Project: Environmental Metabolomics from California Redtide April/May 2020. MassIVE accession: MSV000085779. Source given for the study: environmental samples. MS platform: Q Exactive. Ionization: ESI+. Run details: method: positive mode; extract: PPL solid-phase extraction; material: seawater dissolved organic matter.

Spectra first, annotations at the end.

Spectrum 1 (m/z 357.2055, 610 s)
{"peaks": [[357.2050, 1.00, "precursor"], [339.1956, 0.39], [169.1011, 0.20, "C13H13+"], [159.0804, 0.18, "C11H11O+"], [157.1013, 0.22, "C12H13+"], [149.0961, 0.21, "C10H13O+"], [147.0804, 0.25, "C10H11O+"], [145.1011, 0.25, "C11H13+"], [143.0855, 0.26, "C11H11+"], [135.0804, 0.27, "C9H11O+"], [133.1013, 0.24, "C10H13+"], [131.0856, 0.38, "C10H11+"], [129.0700, 0.29, "C10H9+"], [121.1013, 0.20, "C9H13+"], [121.0650, 0.22, "C8H9O+"], [119.0857, 0.32, "C9H11+"], [117.0701, 0.33, "C9H9+"], [109.1015, 0.20, "C8H13+"], [109.0652, 0.36, "C7H9O+"], [107.0859, 0.29, "C8H11+"], [107.0495, 0.33, "C7H7O+"], [105.0702, 0.41, "C8H9+"], [95.0860, 0.29, "C7H11+"], [95.0496, 0.25, "C6H7O+"], [93.0703, 0.42, "C7H9+"], [91.0547, 0.44, "C7H7+"], [81.0704, 0.36, "C6H9+"], [79.0548, 0.33, "C6H7+"]]}
Spectrum 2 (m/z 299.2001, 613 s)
{"peaks": [[299.2016, 1.00, "precursor"], [281.1898, 0.22, "C20H25O+ (loss of H2O)"], [263.1800, 0.12, "C20H23+ (loss of 2 H2O)"], [197.1326, 0.14, "C15H17+"], [185.1324, 0.15, "C14H17+"], [183.1169, 0.15, "C14H15+"], [171.1168, 0.23, "C13H15+"], [169.1010, 0.15, "C13H13+"], [159.1170, 0.12, "C12H15+"], [157.1012, 0.21, "C12H13+"], [155.0856, 0.12, "C12H11+"], [145.1012, 0.24, "C11H13+"], [143.0855, 0.26, "C11H11+"], [133.1011, 0.21, "C10H13+"], [131.0857, 0.23, "C10H11+"], [129.0700, 0.22, "C10H9+"], [121.1014, 0.14, "C9H13+"], [119.0858, 0.18, "C9H11+"], [117.0702, 0.19, "C9H9+"], [109.1016, 0.12, "C8H13+"], [109.0652, 0.10, "C7H9O+"], [107.0858, 0.16, "C8H11+"], [105.0703, 0.19, "C8H9+"], [95.0860, 0.20, "C7H11+"], [93.0704, 0.17, "C7H9+"], [91.0547, 0.22, "C7H7+"], [81.0705, 0.22, "C6H9+"], [79.0549, 0.15, "C6H7+"]]}
Spectrum 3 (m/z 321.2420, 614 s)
{"peaks": [[321.2416, 0.70, "precursor"], [303.2313, 0.35, "C20H31O2+ (loss of H2O)"], [303.1957, 0.04], [275.2366, 0.12, "C19H31O+ (loss of CH2O2)"], [247.1695, 0.04], [219.1379, 0.16, "C14H19O2+"], [191.1430, 0.04], [163.1119, 0.05, "C11H15O+"], [151.1118, 1.00, "C10H15O+"], [149.1325, 0.06, "C11H17+"], [147.1169, 0.06, "C11H15+"], [145.1013, 0.04, "C11H13+"], [137.0963, 0.04, "C9H13O+"], [135.1169, 0.06, "C10H15+"], [133.1012, 0.07, "C10H13+"], [123.1170, 0.05, "C9H15+"], [123.0806, 0.05, "C8H11O+"], [121.1014, 0.06, "C9H13+"], [119.0857, 0.06, "C9H11+"], [109.1015, 0.09, "C8H13+"], [109.0651, 0.06, "C7H9O+"], [107.0858, 0.07, "C8H11+"], [105.0702, 0.04, "C8H9+"], [97.0288, 0.04, "C5H5O2+"], [95.0860, 0.07, "C7H11+"], [93.0704, 0.06, "C7H9+"], [81.0705, 0.08, "C6H9+"], [79.0549, 0.04]]}
Spectrum 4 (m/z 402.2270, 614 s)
{"peaks": [[344.1855, 1.00, "C20H26NO4+ (loss of C3H6O)"], [326.1749, 0.30, "C20H24NO3+ (loss of C3H8O2)"], [286.1799, 0.16, "C18H24NO2+"], [268.1694, 0.31, "C18H22NO+"], [251.1429, 0.89, "C18H19O+"], [250.1589, 0.06, "C18H20N+"], [233.1325, 0.11], [223.1481, 0.20, "C17H19+"], [178.0864, 0.06, "C10H12NO2+"], [176.1068, 0.07, "C11H14NO+"], [169.1010, 0.08, "C13H13+"], [158.0963, 0.09, "C11H12N+"], [155.0855, 0.14, "C12H11+"], [147.0804, 0.08, "C10H11O+"], [143.0855, 0.08, "C11H11+"], [141.0698, 0.15, "C11H9+"], [137.0961, 0.06, "C9H13O+"], [131.0856, 0.09, "C10H11+"], [129.0700, 0.09, "C10H9+"], [121.0650, 0.08, "C8H9O+"], [120.0810, 0.08, "C8H10N+"], [117.0701, 0.12, "C9H9+"], [111.0808, 0.08, "C7H11O+"], [105.0702, 0.07, "C8H9+"], [95.0860, 0.18, "C7H11+"], [93.0704, 0.14, "C7H9+"], [91.0547, 0.36, "C7H7+"], [81.0705, 0.06, "C6H9+"]]}
Spectrum 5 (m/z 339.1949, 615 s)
{"peaks": [[339.1945, 1.00, "precursor"], [321.1856, 0.31, "C22H25O2+ (loss of H2O)"], [173.0961, 0.23, "C12H13O+"], [169.1012, 0.22, "C13H13+"], [159.1168, 0.19, "C12H15+"], [155.0855, 0.25, "C12H11+"], [147.0805, 0.24, "C10H11O+"], [145.1012, 0.27, "C11H13+"], [143.0856, 0.31, "C11H11+"], [135.0805, 0.19, "C9H11O+"], [133.1012, 0.28, "C10H13+"], [133.0648, 0.19, "C9H9O+"], [131.0857, 0.36, "C10H11+"], [129.0700, 0.29, "C10H9+"], [121.1014, 0.23, "C9H13+"], [119.0858, 0.36, "C9H11+"], [117.0702, 0.33, "C9H9+"], [109.1015, 0.23, "C8H13+"], [109.0651, 0.36, "C7H9O+"], [107.0860, 0.22, "C8H11+"], [107.0495, 0.24, "C7H7O+"], [105.0703, 0.47, "C8H9+"], [95.0861, 0.35, "C7H11+"], [95.0496, 0.25, "C6H7O+"], [93.0704, 0.37, "C7H9+"], [91.0548, 0.44, "C7H7+"], [81.0705, 0.38, "C6H9+"], [79.0549, 0.36, "C6H7+"]]}
Spectrum 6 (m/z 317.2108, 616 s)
{"peaks": [[317.2108, 0.11, "precursor"], [299.2000, 0.07, "C20H27O2+ (loss of H2O)"], [257.1534, 1.00, "C17H21O2+ (loss of C3H8O)"], [177.0909, 0.08, "C11H13O2+"], [159.1167, 0.06, "C12H15+"], [149.0961, 0.08, "C10H13O+"], [145.1012, 0.08, "C11H13+"], [143.0855, 0.06, "C11H11+"], [135.0804, 0.07, "C9H11O+"], [135.0441, 0.28, "C8H7O2+"], [133.1012, 0.05, "C10H13+"], [131.0856, 0.09, "C10H11+"], [121.1014, 0.08, "C9H13+"], [121.0650, 0.06, "C8H9O+"], [119.0857, 0.07, "C9H11+"], [117.0701, 0.07, "C9H9+"], [109.1015, 0.05, "C8H13+"], [109.0651, 0.09, "C7H9O+"], [107.0858, 0.09, "C8H11+"], [107.0495, 0.08, "C7H7O+"], [105.0702, 0.08, "C8H9+"], [97.0652, 0.10, "C6H9O+"], [95.0860, 0.05, "C7H11+"], [95.0496, 0.05, "C6H7O+"], [93.0704, 0.10, "C7H9+"], [91.0547, 0.08, "C7H7+"], [81.0705, 0.09, "C6H9+"], [79.0548, 0.10, "C6H7+"]]}
Spectrum 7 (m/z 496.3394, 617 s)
{"peaks": [[496.3403, 0.20, "precursor"], [478.3299, 0.10, "C24H49NO6P+ (loss of H2O)"], [313.2735, 0.03], [251.1427, 0.02], [184.0734, 1.00, "C5H15NO4P+"], [125.0001, 0.09, "C2H6O4P+"], [109.1015, 0.02], [104.1074, 0.80, "C5H14NO+"], [95.0860, 0.03], [86.0970, 0.17, "C5H12N+"]]}
Spectrum 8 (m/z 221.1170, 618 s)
{"peaks": [[221.1171, 0.74, "precursor"], [203.1066, 0.22, "C13H15O2+ (loss of H2O)"], [193.1220, 0.04], [179.1066, 0.54, "C11H15O2+ (loss of C2H2O)"], [175.1473, 0.03], [175.1118, 0.26, "C12H15O+ (loss of CH2O2)"], [165.0547, 0.72, "C9H9O3+ (loss of C4H8)"], [163.1117, 0.03], [161.1319, 0.04], [161.0961, 1.00, "C11H13O+ (loss of C2H4O2)"], [157.1013, 0.03], [149.0962, 0.05, "C10H13O+ (loss of C3H4O2)"], [147.1168, 0.05, "C11H15+ (loss of C2H2O3)"], [147.0805, 0.03], [143.0854, 0.03], [137.0597, 0.15, "C8H9O2+ (loss of C5H8O)"], [133.1013, 0.07, "C10H13+ (loss of C3H4O3)"], [121.1013, 0.04, "C9H13+"], [121.0650, 0.08, "C8H9O+"], [119.0857, 0.06, "C9H11+"], [109.0651, 0.04], [107.0857, 0.03], [105.0703, 0.07, "C8H9+"], [95.0860, 0.03], [95.0497, 0.04], [93.0704, 0.03], [91.0546, 0.03], [81.0704, 0.04]]}
Spectrum 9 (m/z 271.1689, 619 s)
{"peaks": [[271.1696, 1.00, "precursor"], [253.1586, 0.20, "C18H21O+ (loss of H2O)"], [225.1639, 0.14, "C17H21+ (loss of CH2O2)"], [213.1273, 0.10, "C15H17O+ (loss of C3H6O)"], [211.1482, 0.33, "C16H19+ (loss of C2H4O2)"], [183.1169, 0.11, "C14H15+ (loss of C4H8O2)"], [171.1168, 0.13, "C13H15+"], [169.1012, 0.20, "C13H13+"], [157.1013, 0.16, "C12H13+"], [155.0855, 0.16, "C12H11+"], [149.0598, 0.18, "C9H9O2+"], [145.1013, 0.12, "C11H13+"], [143.0855, 0.17, "C11H11+"], [133.1013, 0.16, "C10H13+"], [131.0856, 0.16, "C10H11+"], [129.0700, 0.17, "C10H9+"], [121.1014, 0.12, "C9H13+"], [119.0859, 0.14, "C9H11+"], [117.0702, 0.13, "C9H9+"], [109.1016, 0.14, "C8H13+"], [109.0652, 0.10, "C7H9O+"], [107.0859, 0.12, "C8H11+"], [105.0703, 0.18, "C8H9+"], [95.0860, 0.26, "C7H11+"], [93.0705, 0.15, "C7H9+"], [91.0548, 0.16, "C7H7+"], [81.0705, 0.20, "C6H9+"], [79.0549, 0.16, "C6H7+"]]}
Spectrum 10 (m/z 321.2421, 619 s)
{"peaks": [[321.2419, 1.00, "precursor"], [303.2313, 0.33, "C20H31O2+ (loss of H2O)"], [275.2370, 0.09, "C19H31O+ (loss of CH2O2)"], [219.1377, 0.07, "C14H19O2+"], [191.1433, 0.05, "C13H19O+"], [159.1169, 0.05, "C12H15+"], [151.1118, 0.42, "C10H15O+"], [149.1327, 0.07, "C11H17+"], [149.0963, 0.05, "C10H13O+"], [147.1167, 0.06, "C11H15+"], [137.0962, 0.05, "C9H13O+"], [135.1169, 0.06, "C10H15+"], [135.0806, 0.05, "C9H11O+"], [133.1012, 0.07, "C10H13+"], [131.0857, 0.05, "C10H11+"], [123.1170, 0.05, "C9H15+"], [123.0807, 0.07, "C8H11O+"], [121.1014, 0.09, "C9H13+"], [119.0858, 0.07, "C9H11+"], [109.1016, 0.11, "C8H13+"], [109.0653, 0.05, "C7H9O+"], [107.0859, 0.10, "C8H11+"], [105.0703, 0.06, "C8H9+"], [95.0860, 0.12, "C7H11+"], [93.0704, 0.08, "C7H9+"], [83.0861, 0.05, "C6H11+"], [81.0705, 0.10, "C6H9+"], [79.0549, 0.04, "C6H7+"]]}
Spectrum 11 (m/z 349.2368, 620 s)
{"peaks": [[349.2358, 0.73, "precursor"], [257.1897, 0.91, "C18H25O+ (loss of C3H8O3)"], [239.1794, 0.76, "C18H23+"], [229.1950, 0.54, "C17H25+"], [215.1794, 1.00, "C16H23+"], [183.1168, 0.35, "C14H15+"], [173.1325, 0.54, "C13H17+"], [171.1167, 0.36, "C13H15+"], [161.0961, 0.38, "C11H13O+"], [159.1169, 0.51, "C12H15+"], [157.1013, 0.34, "C12H13+"], [149.0599, 0.39, "C9H9O2+"], [147.1170, 0.35, "C11H15+"], [145.1012, 0.58, "C11H13+"], [143.0855, 0.33, "C11H11+"], [133.1013, 0.80, "C10H13+"], [131.0857, 0.67, "C10H11+"], [121.1015, 0.47, "C9H13+"], [119.0858, 0.75, "C9H11+"], [117.0700, 0.46, "C9H9+"], [109.1015, 0.74, "C8H13+"], [107.0859, 0.55, "C8H11+"], [105.0702, 0.61, "C8H9+"], [95.0860, 0.54, "C7H11+"], [93.0704, 0.69, "C7H9+"], [91.0548, 0.57, "C7H7+"], [81.0705, 0.70, "C6H9+"], [79.0549, 0.52, "C6H7+"]]}
Spectrum 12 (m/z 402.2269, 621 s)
{"peaks": [[344.1857, 1.00, "C20H26NO4+ (loss of C3H6O)"], [326.1751, 0.31, "C20H24NO3+ (loss of C3H8O2)"], [286.1802, 0.14, "C18H24NO2+"], [268.1695, 0.29, "C18H22NO+"], [251.1431, 0.88, "C18H19O+"], [223.1488, 0.19, "C17H19+"], [180.1146, 0.40, "C11H16O2+•"], [155.0855, 0.16, "C12H11+"], [151.0755, 0.24, "C9H11O2+"], [143.0856, 0.12, "C11H11+"], [141.0700, 0.13, "C11H9+"], [140.0377, 0.44], [135.0806, 0.12, "C9H11O+"], [131.0855, 0.14, "C10H11+"], [123.0807, 0.17, "C8H11O+"], [121.0650, 0.13, "C8H9O+"], [117.0704, 0.15, "C9H9+"], [109.1015, 0.13, "C8H13+"], [109.0652, 0.16, "C7H9O+"], [107.0859, 0.19, "C8H11+"], [105.0702, 0.20, "C8H9+"], [95.0861, 0.36, "C7H11+"], [95.0497, 0.15, "C6H7O+"], [93.0704, 0.20, "C7H9+"], [91.0548, 0.44, "C7H7+"], [85.0655, 0.14, "C5H9O+"], [83.0861, 0.23, "C6H11+"], [81.0705, 0.18, "C6H9+"]]}
Spectrum 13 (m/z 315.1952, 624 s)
{"peaks": [[315.1956, 1.00, "precursor"], [297.1853, 0.35, "C20H25O2+ (loss of H2O)"], [185.1326, 0.28, "C14H17+"], [177.0911, 0.25, "C11H13O2+"], [171.1168, 0.24, "C13H15+"], [161.0961, 0.23, "C11H13O+"], [157.1011, 0.25, "C12H13+"], [149.0961, 0.46, "C10H13O+"], [145.1013, 0.32, "C11H13+"], [143.0856, 0.32, "C11H11+"], [133.1013, 0.39, "C10H13+"], [131.0856, 0.55, "C10H11+"], [129.0700, 0.39, "C10H9+"], [121.1014, 0.33, "C9H13+"], [119.0858, 0.33, "C9H11+"], [117.0702, 0.36, "C9H9+"], [109.1015, 0.26, "C8H13+"], [109.0652, 0.33, "C7H9O+"], [107.0859, 0.32, "C8H11+"], [105.0703, 0.40, "C8H9+"], [97.0653, 0.31, "C6H9O+"], [95.0860, 0.31, "C7H11+"], [95.0496, 0.34, "C6H7O+"], [93.0704, 0.37, "C7H9+"], [91.0548, 0.39, "C7H7+"], [87.0446, 0.48, "C4H7O2+"], [81.0705, 0.34, "C6H9+"], [79.0549, 0.33, "C6H7+"]]}
Spectrum 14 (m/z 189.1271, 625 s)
{"peaks": [[189.1274, 1.00, "precursor"], [174.1040, 0.06, "C12H14O+•"], [171.1168, 0.45, "C13H15+ (loss of H2O)"], [161.1325, 0.03, "C12H17+ (loss of CO)"], [161.0961, 0.03, "C11H13O+ (loss of C2H4)"], [159.1169, 0.10, "C12H15+ (loss of CH2O)"], [156.0934, 0.21, "C12H12+•"], [147.1169, 0.21, "C11H15+ (loss of C2H2O)"], [147.0805, 0.10, "C10H11O+ (loss of C3H6)"], [145.1012, 0.17, "C11H13+ (loss of C2H4O)"], [143.0856, 0.08, "C11H11+ (loss of C2H6O)"], [141.0702, 0.02, "C11H9+ (loss of C2H8O)"], [133.1013, 0.06, "C10H13+ (loss of C3H4O)"], [133.0649, 0.04, "C9H9O+ (loss of C4H8)"], [131.0856, 0.05, "C10H11+ (loss of C3H6O)"], [129.0699, 0.03, "C10H9+ (loss of C3H8O)"], [128.0621, 0.02], [121.1014, 0.02, "C9H13+ (loss of C4H4O)"], [119.0858, 0.14, "C9H11+ (loss of C4H6O)"], [117.0700, 0.03, "C9H9+ (loss of C4H8O)"], [107.0859, 0.03, "C8H11+ (loss of C5H6O)"], [106.9047, 0.02], [105.0703, 0.10, "C8H9+ (loss of C5H8O)"], [95.0860, 0.03, "C7H11+ (loss of C6H6O)"], [95.0496, 0.02, "C6H7O+ (loss of C7H10)"], [93.0704, 0.05, "C7H9+ (loss of C6H8O)"], [91.0548, 0.06, "C7H7+ (loss of C6H10O)"], [79.0549, 0.04, "C6H7+"]]}
Spectrum 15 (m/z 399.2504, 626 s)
{"peaks": [[399.2536, 0.08, "precursor"], [299.1617, 0.41, "C12H28O6P+"], [243.0993, 0.04, "C8H20O6P+"], [225.0886, 0.02, "C8H18O5P+"], [199.0730, 1.00, "C6H16O5P+"], [143.0104, 0.17, "C2H8O5P+"], [125.0000, 0.06, "C2H6O4P+"], [101.0965, 0.25, "C6H13O+"], [98.9846, 0.19, "H4O4P+"], [95.0860, 0.02], [83.0861, 0.25, "C6H11+"]]}
Spectrum 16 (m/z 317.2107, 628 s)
{"peaks": [[317.2101, 1.00, "precursor"], [299.2002, 0.48, "C20H27O2+ (loss of H2O)"], [187.1485, 0.25, "C14H19+"], [171.1168, 0.21, "C13H15+"], [161.0958, 0.21, "C11H13O+"], [159.1169, 0.22, "C12H15+"], [157.1010, 0.25, "C12H13+"], [149.0961, 0.36, "C10H13O+"], [145.1012, 0.35, "C11H13+"], [143.0855, 0.24, "C11H11+"], [135.0805, 0.23, "C9H11O+"], [133.1012, 0.33, "C10H13+"], [131.0856, 0.36, "C10H11+"], [123.0807, 0.29, "C8H11O+"], [121.1014, 0.35, "C9H13+"], [119.0857, 0.39, "C9H11+"], [117.0702, 0.33, "C9H9+"], [109.1015, 0.36, "C8H13+"], [109.0651, 0.26, "C7H9O+"], [107.0859, 0.46, "C8H11+"], [105.0702, 0.44, "C8H9+"], [97.0653, 0.26, "C6H9O+"], [95.0860, 0.48, "C7H11+"], [93.0703, 0.34, "C7H9+"], [91.0547, 0.36, "C7H7+"], [87.0446, 0.26, "C4H7O2+"], [81.0705, 0.38, "C6H9+"], [79.0548, 0.27, "C6H7+"]]}
Spectrum 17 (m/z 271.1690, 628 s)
{"peaks": [[271.1697, 1.00, "precursor"], [253.1586, 0.16, "C18H21O+ (loss of H2O)"], [225.1635, 0.14, "C17H21+ (loss of CH2O2)"], [211.1479, 0.35, "C16H19+ (loss of C2H4O2)"], [197.0964, 0.14, "C14H13O+ (loss of C4H10O)"], [183.1167, 0.14, "C14H15+ (loss of C4H8O2)"], [173.1325, 0.20, "C13H17+ (loss of C5H6O2)"], [171.1166, 0.18, "C13H15+"], [169.1010, 0.24, "C13H13+"], [157.1012, 0.17, "C12H13+"], [155.0854, 0.14, "C12H11+"], [151.0753, 0.73, "C9H11O2+"], [149.0598, 0.13, "C9H9O2+"], [145.1011, 0.19, "C11H13+"], [143.0854, 0.17, "C11H11+"], [133.1012, 0.86, "C10H13+"], [131.0856, 0.17, "C10H11+"], [129.0699, 0.17, "C10H9+"], [121.1014, 0.15, "C9H13+"], [119.0856, 0.22, "C9H11+"], [117.0700, 0.19, "C9H9+"], [109.0650, 0.25, "C7H9O+"], [105.0702, 0.26, "C8H9+"], [95.0860, 0.23, "C7H11+"], [93.0704, 0.20, "C7H9+"], [91.0547, 0.19, "C7H7+"], [81.0704, 0.19, "C6H9+"], [79.0548, 0.17, "C6H7+"]]}
Spectrum 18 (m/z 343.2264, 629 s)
{"peaks": [[343.2253, 0.97, "precursor"], [325.2157, 0.43, "C22H29O2+ (loss of H2O)"], [283.1692, 0.48], [215.1429, 0.81, "C15H19O+"], [171.1168, 0.36, "C13H15+"], [169.1011, 0.37, "C13H13+"], [163.0753, 0.61], [157.1010, 0.42, "C12H13+"], [149.0960, 1.00, "C10H13O+"], [145.1011, 0.41, "C11H13+"], [143.0855, 0.44, "C11H11+"], [135.0805, 0.37, "C9H11O+"], [133.1012, 0.42, "C10H13+"], [131.0856, 0.68, "C10H11+"], [129.0699, 0.47, "C10H9+"], [121.1014, 0.41, "C9H13+"], [119.0857, 0.62, "C9H11+"], [117.0701, 0.55, "C9H9+"], [109.0651, 0.49, "C7H9O+"], [107.0858, 0.47, "C8H11+"], [107.0494, 0.68, "C7H7O+"], [105.0702, 0.68, "C8H9+"], [105.0338, 0.43], [97.0652, 0.37, "C6H9O+"], [93.0704, 0.83, "C7H9+"], [91.0547, 0.78, "C7H7+"], [81.0704, 0.62, "C6H9+"], [79.0548, 0.62, "C6H7+"]]}
Spectrum 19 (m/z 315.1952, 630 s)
{"peaks": [[315.1950, 1.00, "precursor"], [297.1846, 0.12, "C20H25O2+ (loss of H2O)"], [255.1740, 0.09, "C18H23O+ (loss of C2H4O2)"], [199.1119, 0.10, "C14H15O+"], [191.1430, 0.12, "C13H19O+"], [185.0961, 0.20, "C13H13O+"], [171.1168, 0.13, "C13H15+"], [159.1169, 0.10, "C12H15+"], [157.1012, 0.14, "C12H13+"], [151.0754, 0.15, "C9H11O2+"], [149.0961, 0.12, "C10H13O+"], [145.1011, 0.13, "C11H13+"], [135.0804, 0.11, "C9H11O+"], [133.1012, 0.13, "C10H13+"], [131.0857, 0.13, "C10H11+"], [121.1014, 0.16, "C9H13+"], [119.0857, 0.13, "C9H11+"], [117.0701, 0.09, "C9H9+"], [109.1016, 0.09, "C8H13+"], [109.0651, 0.16, "C7H9O+"], [107.0859, 0.21, "C8H11+"], [105.0702, 0.14, "C8H9+"], [95.0860, 0.11, "C7H11+"], [95.0496, 0.10, "C6H7O+"], [93.0704, 0.12, "C7H9+"], [91.0547, 0.12, "C7H7+"], [81.0705, 0.11, "C6H9+"], [79.0548, 0.10, "C6H7+"]]}
Spectrum 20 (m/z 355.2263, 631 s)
{"peaks": [[355.2299, 0.31, "precursor"], [229.0859, 0.43, "C14H13O3+"], [171.1167, 0.39, "C13H15+"], [169.1009, 0.39, "C13H13+"], [167.0855, 0.31, "C13H11+"], [157.1011, 0.35, "C12H13+"], [155.0856, 0.30, "C12H11+"], [149.0961, 0.27, "C10H13O+"], [147.0804, 0.33, "C10H11O+"], [145.1012, 0.44, "C11H13+"], [143.0856, 0.53, "C11H11+"], [141.0697, 0.27, "C11H9+"], [133.1013, 0.27, "C10H13+"], [131.0856, 0.64, "C10H11+"], [129.0700, 0.68, "C10H9+"], [119.0858, 0.65, "C9H11+"], [117.0701, 0.78, "C9H9+"], [109.1015, 0.26, "C8H13+"], [109.0651, 0.37, "C7H9O+"], [107.0859, 0.38, "C8H11+"], [107.0495, 0.35, "C7H7O+"], [105.0702, 0.76, "C8H9+"], [99.0809, 0.37, "C6H11O+"], [95.0861, 0.48, "C7H11+"], [93.0704, 0.71, "C7H9+"], [91.0547, 1.00, "C7H7+"], [81.0705, 0.48, "C6H9+"], [79.0549, 0.60, "C6H7+"]]}
Spectrum 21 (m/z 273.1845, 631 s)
{"peaks": [[273.1846, 1.00, "precursor"], [255.1741, 0.30, "C18H23O+ (loss of H2O)"], [237.1637, 0.10, "C18H21+ (loss of 2 H2O)"], [227.1791, 0.10, "C17H23+ (loss of CH2O2)"], [213.1636, 0.52, "C16H21+ (loss of C2H4O2)"], [211.1481, 0.11, "C16H19+ (loss of C2H6O2)"], [185.1324, 0.13, "C14H17+ (loss of C4H8O2)"], [173.1324, 0.25, "C13H17+"], [171.1167, 0.23, "C13H15+"], [161.1324, 0.11, "C12H17+"], [159.1168, 0.25, "C12H15+"], [157.1011, 0.20, "C12H13+"], [147.1168, 0.11, "C11H15+"], [145.1011, 0.32, "C11H13+"], [143.0855, 0.20, "C11H11+"], [133.1012, 0.22, "C10H13+"], [131.0856, 0.41, "C10H11+"], [129.0700, 0.16, "C10H9+"], [121.1014, 0.14, "C9H13+"], [119.0857, 0.32, "C9H11+"], [117.0701, 0.31, "C9H9+"], [107.0858, 0.14, "C8H11+"], [105.0702, 0.31, "C8H9+"], [95.0860, 0.23, "C7H11+"], [93.0704, 0.27, "C7H9+"], [91.0547, 0.29, "C7H7+"], [81.0705, 0.14, "C6H9+"], [79.0548, 0.21, "C6H7+"]]}
Spectrum 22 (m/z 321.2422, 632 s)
{"peaks": [[321.2421, 0.11, "precursor"], [303.2318, 1.00, "C20H31O2+ (loss of H2O)"], [275.2369, 0.27, "C19H31O+ (loss of CH2O2)"], [257.2263, 0.04], [175.1482, 0.04], [163.1118, 0.13, "C11H15O+"], [159.1168, 0.04, "C12H15+"], [151.1118, 0.11, "C10H15O+"], [149.0962, 0.04, "C10H13O+"], [147.1169, 0.08, "C11H15+"], [145.1012, 0.05, "C11H13+"], [143.0855, 0.04], [137.0962, 0.05, "C9H13O+"], [135.1169, 0.11, "C10H15+"], [133.1013, 0.08, "C10H13+"], [131.0857, 0.05, "C10H11+"], [121.1014, 0.07, "C9H13+"], [119.0857, 0.07, "C9H11+"], [117.0702, 0.04], [109.1015, 0.10, "C8H13+"], [107.0860, 0.07, "C8H11+"], [105.0703, 0.08, "C8H9+"], [95.0860, 0.07, "C7H11+"], [93.0704, 0.06, "C7H9+"], [91.0548, 0.07, "C7H7+"], [89.0425, 0.05], [81.0705, 0.10, "C6H9+"], [79.0549, 0.07, "C6H7+"]]}

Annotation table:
1 (357.2055): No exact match. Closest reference: 5-[2-(furan-3-yl)ethyl]-8-hydroxy-5,6,8a-trimethyl-3,4,4a,6,7,8-hexahydronaphthalene-1-carboxylic acid, CC1CC(O)C2(C)C(C(=O)O)=CCCC2C1(C)CCc1ccoc1 ([M+H-H2O]+ 315.1955), shifted by +42.0106 (+C2H2O). That gives C22H29O4+. The formula is firmer than the structure.
2 (299.2001): The ion is C20H27O2+.
3 (321.2420): Ion C20H33O3+, likely [M+H]+ of C20H32O3; structure open.
Candidates for C20H32O3 [M+H]+, with the chance of each: 11-(3,4-dimethyl-5-propylfuran-2-yl)undec-10-enoic acid, CCCc1oc(C=CCCCCCCCCC(=O)O)c(C)c1C, p=26% | 6-Oxocativic acid, CC1=CC(=O)C2C(C)(C)CCCC2(C)C1CCC(C)CC(=O)O, p=16% | not listed, p=58%
4 (402.2270): The ion is C23H32NO5+.
5 (339.1949): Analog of Gestoden (C#CC1(O)C=CC2C3CC=C4CC(=O)CCC4C3CCC21CC); mass difference +27.9949, +CO. That gives C22H26O3 ([M+H]+). The scaffold is a hypothesis.
6 (317.2108): The ion is C20H29O3+.
7 (496.3394): LPC 16:0, C24H50NO7P, [M+H]+; lysophosphatidylcholine by its class-specific fragments.
8 (221.1170): The ion is C13H17O3+.
9 (271.1689): The ion is C18H23O2+.
10 (321.2421): Ion C20H33O3+, likely [M+H]+ of C20H32O3; structure open.
Candidates for C20H32O3 [M+H]+, with the chance of each: 11-(3,4-dimethyl-5-propylfuran-2-yl)undec-10-enoic acid, CCCc1oc(C=CCCCCCCCCC(=O)O)c(C)c1C, p=26% | 6-Oxocativic acid, CC1=CC(=O)C2C(C)(C)CCCC2(C)C1CCC(C)CC(=O)O, p=16% | not listed, p=58%
11 (349.2368): The ion is C21H33O4+.
12 (402.2269): The ion is C23H32NO5+.
13 (315.1952): The ion is C20H27O3+.
14 (189.1271): The ion is C13H17O+.
15 (399.2504): [M+H]+, C18H39O7P, CCCCOCCOP(=O)(OCCOCCCC)OCCOCCCC, Tri(butoxyethyl)phosphate [level 2]. Compound class: Organic phosphoric acids and derivatives.
16 (317.2107): The ion is C20H29O3+.
17 (271.1690): The ion is C18H23O2+.
18 (343.2264): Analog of Etonogestrel (C#CC1(O)CCC2C3CC=C4CC(=O)CCC4C3C(=C)CC21CC); mass difference +18.0106, +H2O. That gives C22H31O3+. The scaffold is a hypothesis.
19 (315.1952): The ion is C20H27O3+.
20 (355.2263): The ion is C23H31O3+.
21 (273.1845): The ion is C18H25O2+.
22 (321.2422): Ion C20H33O3+, likely [M+H]+ of C20H32O3; structure open.
Candidates for C20H32O3 [M+H]+, with the chance of each: 12,15-Epoxy-13,14-dimethyloctadeca-12,14,16-trienoic acid, CC=Cc1oc(CCCCCCCCCCC(=O)O)c(C)c1C, p=35% | 6-Oxocativic acid, CC1=CC(=O)C2C(C)(C)CCCC2(C)C1CCC(C)CC(=O)O, p=6% | not listed, p=59%
